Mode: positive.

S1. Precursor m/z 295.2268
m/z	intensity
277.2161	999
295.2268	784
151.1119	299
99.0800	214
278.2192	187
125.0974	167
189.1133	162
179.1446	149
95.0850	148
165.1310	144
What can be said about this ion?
Composition C18H31O3+; not identified further. Retention time: 4.0 min.
Peaks:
m/z 295.2268 C18H31O3+ precursor
m/z 277.2161 C18H29O2+ (loss of H2O)
m/z 151.1119 C10H15O+
m/z 99.0800 C6H11O+
m/z 95.0850 C7H11+

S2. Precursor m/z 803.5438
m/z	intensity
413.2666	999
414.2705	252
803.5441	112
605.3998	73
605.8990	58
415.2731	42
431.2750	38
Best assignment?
Composition C48H76NaO8+; not identified further. Class: Steroids and steroid derivatives. Retention time: 4.9 min.
Peaks:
m/z 803.5441 C48H76NaO8+ precursor
m/z 605.3998 C33H58NaO8+

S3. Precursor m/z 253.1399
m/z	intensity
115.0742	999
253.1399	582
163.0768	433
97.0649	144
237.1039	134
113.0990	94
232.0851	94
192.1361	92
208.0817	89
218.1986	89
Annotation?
Composition C12H22NaO4+; not identified further. This ion alone may not settle the call. Retention time: 4.1 min.
Peaks:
m/z 253.1399 C12H22NaO4+ precursor
m/z 115.0742 C6H11O2+
m/z 97.0649 C6H9O+

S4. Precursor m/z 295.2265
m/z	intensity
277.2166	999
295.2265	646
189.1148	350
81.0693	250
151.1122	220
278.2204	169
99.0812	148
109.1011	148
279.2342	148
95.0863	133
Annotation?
Composition C18H31O3+; not identified further. Retention time: 5.1 min.
Peaks:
m/z 295.2265 C18H31O3+ precursor
m/z 277.2166 C18H29O2+ (loss of H2O)
m/z 151.1122 C10H15O+
m/z 109.1011 C8H13+
m/z 99.0812 C6H11O+
m/z 95.0863 C7H11+
m/z 81.0693 C6H9+

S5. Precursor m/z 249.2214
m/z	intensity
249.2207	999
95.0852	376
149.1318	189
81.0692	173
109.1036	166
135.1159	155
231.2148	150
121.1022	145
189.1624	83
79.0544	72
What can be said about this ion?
Composition C17H29O+; not identified further. This ion alone may not settle the call. Retention time: 5.1 min.
Peaks:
m/z 249.2207 C17H29O+ precursor
m/z 149.1318 C11H17+
m/z 135.1159 C10H15+
m/z 95.0852 C7H11+
m/z 81.0692 C6H9+
m/z 79.0544 C6H7+

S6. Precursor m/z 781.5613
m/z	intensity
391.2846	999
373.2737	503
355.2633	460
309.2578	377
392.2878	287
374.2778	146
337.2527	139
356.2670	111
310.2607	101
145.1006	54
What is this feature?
Composition C48H77O8+; not identified further. Class: Steroids and steroid derivatives. Retention time: 4.9 min.
Peaks:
m/z 391.2846 C24H39O4+
m/z 373.2737 C24H37O3+
m/z 355.2633 C24H35O2+
m/z 337.2527 C24H33O+
m/z 309.2578 C23H33+
m/z 145.1006 C11H13+

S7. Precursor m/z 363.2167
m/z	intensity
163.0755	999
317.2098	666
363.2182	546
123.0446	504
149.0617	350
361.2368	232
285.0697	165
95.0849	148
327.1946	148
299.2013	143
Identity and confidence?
Composition C21H31O5+; not identified further. Retention time: 4.7 min.
Peaks:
m/z 363.2182 C21H31O5+ precursor
m/z 327.1946 C21H27O3+ (loss of 2 H2O)
m/z 317.2098 C20H29O3+ (loss of CH2O2)
m/z 299.2013 C20H27O2+ (loss of CH2O2 + H2O)
m/z 163.0755 C10H11O2+
m/z 123.0446 C7H7O2+
m/z 95.0849 C7H11+

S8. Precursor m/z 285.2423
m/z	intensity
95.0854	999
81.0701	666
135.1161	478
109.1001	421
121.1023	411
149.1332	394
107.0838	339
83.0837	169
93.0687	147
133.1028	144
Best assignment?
Composition C17H33O3+; not identified further. This ion alone may not settle the call. Retention time: 5.1 min.
Peaks:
m/z 149.1332 C11H17+
m/z 135.1161 C10H15+
m/z 109.1001 C8H13+
m/z 95.0854 C7H11+
m/z 81.0701 C6H9+

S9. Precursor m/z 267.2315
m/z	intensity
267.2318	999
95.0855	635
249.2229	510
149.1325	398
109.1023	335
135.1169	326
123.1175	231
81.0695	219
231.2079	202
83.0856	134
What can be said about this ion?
Composition C17H31O2+; not identified further. Retention time: 5.1 min.
Peaks:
m/z 267.2318 C17H31O2+ precursor
m/z 149.1325 C11H17+
m/z 135.1169 C10H15+
m/z 123.1175 C9H15+
m/z 95.0855 C7H11+
m/z 83.0856 C6H11+
m/z 81.0695 C6H9+

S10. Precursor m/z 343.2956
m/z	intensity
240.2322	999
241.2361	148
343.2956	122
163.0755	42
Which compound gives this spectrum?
Composition C19H39N2O3+; not identified further. Class: Carboxylic acids and derivatives. Retention time: 4.5 min.
Peaks:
m/z 343.2956 C19H39N2O3+ precursor
m/z 240.2322 C15H30NO+
m/z 163.0755 C10H11O2+

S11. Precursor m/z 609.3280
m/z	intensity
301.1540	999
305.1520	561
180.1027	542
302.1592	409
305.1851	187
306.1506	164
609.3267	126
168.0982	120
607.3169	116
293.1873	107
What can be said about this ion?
Likely formula C33H44N4O7 ([M+H]+, ion C33H45N4O7+). Class: Tetrapyrroles and derivatives. Retention time: 4.1 min.
Peaks:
m/z 609.3267 C33H45N4O7+ precursor
m/z 305.1851 C17H25N2O3+
m/z 301.1540 C17H21N2O3+
m/z 293.1873 C19H23N3+•
m/z 168.0982 C4H14N3O4+

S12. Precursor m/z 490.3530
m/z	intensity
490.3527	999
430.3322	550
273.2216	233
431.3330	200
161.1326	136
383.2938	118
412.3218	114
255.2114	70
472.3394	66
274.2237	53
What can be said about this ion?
Likely formula C29H47NO5 ([M+H]+, ion C29H48NO5+). Class: Steroids and steroid derivatives. Retention time: 4.0 min.
Peaks:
m/z 490.3527 C29H48NO5+ precursor
m/z 472.3394 C29H46NO4+ (loss of H2O)
m/z 430.3322 C27H44NO3+ (loss of C2H4O2)
m/z 412.3218 C27H42NO2+ (loss of C2H6O3)
m/z 383.2938 C26H39O2+
m/z 273.2216 C19H29O+
m/z 255.2114 C19H27+
m/z 161.1326 C12H17+
Chance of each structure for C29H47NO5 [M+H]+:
CC(=O)OC1CC(CO)CNC12OC1CC3C4CCC5CC(O)CCC5(C)C4CCC3(C)C1C2C (in silico) 15%
CC(=O)OC1CCC2(C)C(CCC3C2CCC2(C)C3CC3OC4(NCC(CO)CC4O)C(C)C32)C1 (in silico) 3%
not listed 82%

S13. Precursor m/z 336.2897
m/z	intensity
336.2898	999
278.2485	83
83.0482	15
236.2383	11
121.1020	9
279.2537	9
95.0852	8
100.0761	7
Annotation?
Composition C21H38NO2+; not identified further. Retention time: 5.0 min.
Peaks:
m/z 336.2898 C21H38NO2+ precursor
m/z 278.2485 C18H32NO+ (loss of C3H6O)
m/z 100.0761 C5H10NO+
m/z 95.0852 C7H11+
m/z 83.0482 C5H7O+

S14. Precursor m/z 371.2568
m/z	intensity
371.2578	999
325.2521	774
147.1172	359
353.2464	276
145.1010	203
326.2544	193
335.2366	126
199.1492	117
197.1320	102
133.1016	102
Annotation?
Composition C24H35O3+; not identified further. Class: Steroids and steroid derivatives. Retention time: 5.0 min.
Peaks:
m/z 371.2578 C24H35O3+ precursor
m/z 353.2464 C24H33O2+ (loss of H2O)
m/z 335.2366 C24H31O+ (loss of 2 H2O)
m/z 325.2521 C23H33O+ (loss of CH2O2)
m/z 197.1320 C15H17+
m/z 147.1172 C11H15+
m/z 145.1010 C11H13+
m/z 133.1016 C10H13+

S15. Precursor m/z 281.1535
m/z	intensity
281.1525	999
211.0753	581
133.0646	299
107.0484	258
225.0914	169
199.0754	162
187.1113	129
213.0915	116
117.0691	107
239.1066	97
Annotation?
Composition C19H21O2+; not identified further. Retention time: 4.4 min.
Peaks:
m/z 281.1525 C19H21O2+ precursor
m/z 239.1066 C16H15O2+ (loss of C3H6)
m/z 225.0914 C15H13O2+ (loss of C4H8)
m/z 213.0915 C14H13O2+ (loss of C5H8)
m/z 211.0753 C14H11O2+ (loss of C5H10)
m/z 199.0754 C13H11O2+ (loss of C6H10)
m/z 187.1113 C13H15O+ (loss of C6H6O)
m/z 133.0646 C9H9O+
m/z 117.0691 C9H9+
m/z 107.0484 C7H7O+

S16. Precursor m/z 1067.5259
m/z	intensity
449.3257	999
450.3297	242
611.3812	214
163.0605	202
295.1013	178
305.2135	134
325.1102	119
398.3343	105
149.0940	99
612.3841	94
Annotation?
Likely formula C50H82O24 ([M+H]+, ion C50H83O24+). Class: Steroids and steroid derivatives. Retention time: 4.3 min.
Peaks:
m/z 611.3812 C33H55O10+
m/z 449.3257 C27H45O5+
m/z 295.1013 C11H19O9+
m/z 163.0605 C6H11O5+
Chance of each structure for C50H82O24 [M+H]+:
CC1CCC2(OC1)OC1CC3C4CC(O)C5CC(OC6OC(CO)C(OC7OC(CO)C(O)C(OC8OCC(O)C(O)C8O)C7OC7OC(CO)C(O)C(O)C7O)C(O)C6O)C(O)CC5(C)C4CCC3(C)C1C2C 38%
CC1CCC2(OC1)OC1C(O)C3C4CCC5CC(C6(OC7OC(CO)C(O)C(O)C7O)OC(CO)C(O)C(OC7OC(CO)C(O)C(O)C7O)C6OC6OCC(O)C(O)C6O)C(O)CC5(C)C4CCC3(C)C1C2C 5%
CC1CCC2(OC1)OC1C(O)C3C4CCC5CC(OC6OC(CO)C(OC7OC(CO)C(O)C(OC8OCC(O)C(O)C8O)C7OC7OC(CO)C(O)C(O)C7O)C(O)C6O)C(O)CC5(C)C4CCC3(C)C1C2C 5%
CC1CCC2(OC1)OC1CC3C4CC(O)C5CC(OC6OC(CO)C(OC7OC(CO)C(O)C(O)C7OC7OC(CO)C(O)C(OC8OCC(O)C(O)C8O)C7O)C(O)C6O)C(O)CC5(C)C4CCC3(C)C1C2C 5%
CC1CCC2(OC1)OC1CC3C4CC(O)C5CC(OC6OC(CO)C(OC7OC(CO)C(OC8OCC(O)C(O)C8O)C(O)C7OC7OC(CO)C(O)C(O)C7O)C(O)C6O)C(O)CC5(C)C4CCC3(C)C1C2C 5%
not listed 42%

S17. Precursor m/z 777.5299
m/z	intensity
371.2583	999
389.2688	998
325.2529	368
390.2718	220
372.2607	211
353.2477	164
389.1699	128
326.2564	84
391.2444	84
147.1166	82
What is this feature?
Composition C48H73O8+; not identified further. Class: Steroids and steroid derivatives. Retention time: 5.0 min.
Peaks:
m/z 389.2688 C24H37O4+
m/z 371.2583 C24H35O3+
m/z 353.2477 C24H33O2+
m/z 325.2529 C23H33O+
m/z 147.1166 C11H15+

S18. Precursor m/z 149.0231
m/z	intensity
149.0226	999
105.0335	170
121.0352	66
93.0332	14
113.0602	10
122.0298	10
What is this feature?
Composition C8H5O3+; not identified further. Retention time: 4.5 min.
Peaks:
m/z 149.0226 C8H5O3+ precursor
m/z 105.0335 C7H5O+ (loss of CO2)
m/z 93.0332 C6H5O+ (loss of C2O2)

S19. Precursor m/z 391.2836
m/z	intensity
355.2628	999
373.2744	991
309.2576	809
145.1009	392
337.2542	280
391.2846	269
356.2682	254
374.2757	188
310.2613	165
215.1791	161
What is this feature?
Level 2: 12-Ketolithocholic acid | C24H38O4 | [M+H]+ | CC(CCC(=O)O)C1CCC2C3CCC4CC(O)CCC4(C)C3CC(=O)C12C. (Lipids and lipid-like molecules > Steroids and steroid derivatives). Retention time: 4.9 min.
Peaks:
m/z 391.2846 C24H39O4+ precursor
m/z 373.2744 C24H37O3+ (loss of H2O)
m/z 355.2628 C24H35O2+ (loss of 2 H2O)
m/z 309.2576 C23H33+ (loss of CH6O4)
m/z 215.1791 C16H23+
m/z 145.1009 C11H13+

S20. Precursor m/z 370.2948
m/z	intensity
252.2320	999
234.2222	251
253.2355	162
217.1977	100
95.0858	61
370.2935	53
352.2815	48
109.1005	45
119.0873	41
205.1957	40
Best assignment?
Composition C21H40NO4+; not identified further. Retention time: 4.5 min.
Peaks:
m/z 370.2935 C21H40NO4+ precursor
m/z 252.2320 C16H30NO+
m/z 234.2222 C16H28N+
m/z 109.1005 C8H13+
m/z 95.0858 C7H11+

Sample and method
Organism or sample type: Homo sapiens
MS platform: maXis
Sample metadata: material: feces
Title: Danone fermentation study
